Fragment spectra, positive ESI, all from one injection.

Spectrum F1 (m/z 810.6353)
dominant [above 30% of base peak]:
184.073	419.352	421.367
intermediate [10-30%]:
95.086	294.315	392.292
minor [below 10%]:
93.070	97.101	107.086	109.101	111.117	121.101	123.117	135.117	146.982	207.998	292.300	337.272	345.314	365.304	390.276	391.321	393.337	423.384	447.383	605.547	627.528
Likely formula C47H88NO7P ([M+H]+, ion C47H89NO7P+). Likely class: Glycerophospholipids. RT = 3864 s.
Assigned peaks: m/z 95.086 C7H11+; m/z 97.101 C7H13+; m/z 109.101 C8H13+; m/z 121.101 C9H13+; m/z 123.117 C9H15+; m/z 135.117 C10H15+; m/z 184.073 C5H15NO4P+; m/z 294.315 C20H40N+; m/z 365.304 C23H41O3+; m/z 390.276 C20H41NO4P+; m/z 419.352 C27H47O3+; m/z 421.367 C27H49O3+; m/z 423.384 C27H51O3+; m/z 447.383 C29H51O3+

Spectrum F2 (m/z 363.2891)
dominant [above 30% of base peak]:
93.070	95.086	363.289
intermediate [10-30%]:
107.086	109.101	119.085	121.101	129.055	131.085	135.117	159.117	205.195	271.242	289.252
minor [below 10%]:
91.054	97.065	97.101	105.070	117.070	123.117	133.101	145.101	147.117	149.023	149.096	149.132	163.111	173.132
Lipid MG 20:3 (C23H40O4, [M+H-H2O]+); chains and positions are not fixed. RT = 3812 s.
Assigned peaks: m/z 91.054 C7H7+; m/z 93.070 C7H9+; m/z 95.086 C7H11+; m/z 97.065 C6H9O+; m/z 97.101 C7H13+; m/z 105.070 C8H9+; m/z 107.086 C8H11+; m/z 109.101 C8H13+; m/z 117.070 C9H9+; m/z 119.085 C9H11+; m/z 121.101 C9H13+; m/z 123.117 C9H15+; m/z 129.055 C6H9O3+; m/z 131.085 C10H11+; m/z 133.101 C10H13+; m/z 135.117 C10H15+; m/z 145.101 C11H13+; m/z 147.117 C11H15+; m/z 149.096 C10H13O+; m/z 149.132 C11H17+; m/z 159.117 C12H15+; m/z 163.111 C11H15O+; m/z 173.132 C13H17+ (loss of C10H22O3); m/z 205.195 C15H25+ (loss of C8H14O3); m/z 271.242 C20H31+ (loss of C3H8O3); m/z 289.252 C20H33O+ (loss of C3H6O2); m/z 363.289 C23H39O3+ precursor

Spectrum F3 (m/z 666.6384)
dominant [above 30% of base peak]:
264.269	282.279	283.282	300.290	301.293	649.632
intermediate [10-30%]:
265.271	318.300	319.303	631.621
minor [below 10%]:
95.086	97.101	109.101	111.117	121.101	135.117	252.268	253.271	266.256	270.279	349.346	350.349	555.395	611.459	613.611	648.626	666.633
Lipid Cer 42:1;O3 (C42H83NO4, [M+H]+); chains and positions are not fixed. RT = 3786 s.
Assigned peaks: m/z 95.086 C7H11+; m/z 97.101 C7H13+; m/z 252.268 C17H34N+; m/z 264.269 C18H34N+; m/z 282.279 C18H36NO+; m/z 300.290 C18H38NO2+; m/z 318.300 C18H40NO3+; m/z 648.626 C42H82NO3+ (loss of H2O); m/z 666.633 C42H84NO4+ precursor

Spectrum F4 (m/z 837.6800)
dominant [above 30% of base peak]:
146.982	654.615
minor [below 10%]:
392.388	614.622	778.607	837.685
Likely formula C47H95N2O6P ([M+Na]+, ion C47H95N2NaO6P+). RT = 3848 s.
Assigned peaks: m/z 146.982 C2H5NaO4P+; m/z 778.607 C44H86NNaO6P+ (loss of C3H9N); m/z 837.685 C47H95N2NaO6P+ precursor

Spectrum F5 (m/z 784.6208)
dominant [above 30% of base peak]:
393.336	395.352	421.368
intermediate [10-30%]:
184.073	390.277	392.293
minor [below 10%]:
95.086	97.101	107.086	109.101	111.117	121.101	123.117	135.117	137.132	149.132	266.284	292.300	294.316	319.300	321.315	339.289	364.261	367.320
Composition C45H87NO7P+; not identified further. RT = 3835 s.
Assigned peaks: m/z 95.086 C7H11+; m/z 97.101 C7H13+; m/z 109.101 C8H13+; m/z 121.101 C9H13+; m/z 123.117 C9H15+; m/z 135.117 C10H15+; m/z 184.073 C5H15NO4P+; m/z 292.300 C20H38N+; m/z 294.316 C20H40N+; m/z 321.315 C22H41O+; m/z 339.289 C21H39O3+; m/z 393.336 C25H45O3+; m/z 395.352 C25H47O3+; m/z 421.368 C27H49O3+

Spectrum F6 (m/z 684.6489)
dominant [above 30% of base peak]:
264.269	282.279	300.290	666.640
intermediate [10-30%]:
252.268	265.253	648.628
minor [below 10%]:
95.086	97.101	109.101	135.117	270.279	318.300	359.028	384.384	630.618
Likely formula C42H85NO5 ([M+H]+, ion C42H86NO5+). RT = 3857 s.
Assigned peaks: m/z 252.268 C17H34N+; m/z 264.269 C18H34N+; m/z 265.253 C18H33O+; m/z 270.279 C17H36NO+; m/z 282.279 C18H36NO+; m/z 300.290 C18H38NO2+; m/z 318.300 C18H40NO3+; m/z 384.384 C24H50NO2+; m/z 630.618 C42H80NO2+ (loss of 3 H2O); m/z 648.628 C42H82NO3+ (loss of 2 H2O); m/z 666.640 C42H84NO4+ (loss of H2O)

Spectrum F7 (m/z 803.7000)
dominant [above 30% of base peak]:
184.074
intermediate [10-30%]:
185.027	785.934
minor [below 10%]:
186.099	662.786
[M+H]+ of SM 41:0;O2, C46H95N2O6P (rule-based lipid annotation). RT = 3811 s.
Assigned peaks: m/z 184.074 C5H15NO4P+

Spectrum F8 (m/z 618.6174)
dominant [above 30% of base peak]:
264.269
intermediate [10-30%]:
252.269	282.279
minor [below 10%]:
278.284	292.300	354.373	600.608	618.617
Lipid: Cer 18:1;O2/23:0 (C41H81NO3, [M+H-H2O]+). RT = 3907 s.
Assigned peaks: m/z 252.269 C17H34N+; m/z 264.269 C18H34N+; m/z 282.279 C18H36NO+; m/z 618.617 C41H80NO2+ precursor

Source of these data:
Source: Homo sapiens
Acquired on: LTQ Orbitrap Velos
Study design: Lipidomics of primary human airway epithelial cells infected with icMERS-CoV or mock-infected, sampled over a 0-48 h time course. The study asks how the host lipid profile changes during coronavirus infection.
Sample: time: 0 h; method: lipidomics LC-MS/MS positive mode, HSS T3 column, LTQ Orbitrap Velos; treatment: icMERS-CoV infection; material: primary human airway epithelial cells
Dataset: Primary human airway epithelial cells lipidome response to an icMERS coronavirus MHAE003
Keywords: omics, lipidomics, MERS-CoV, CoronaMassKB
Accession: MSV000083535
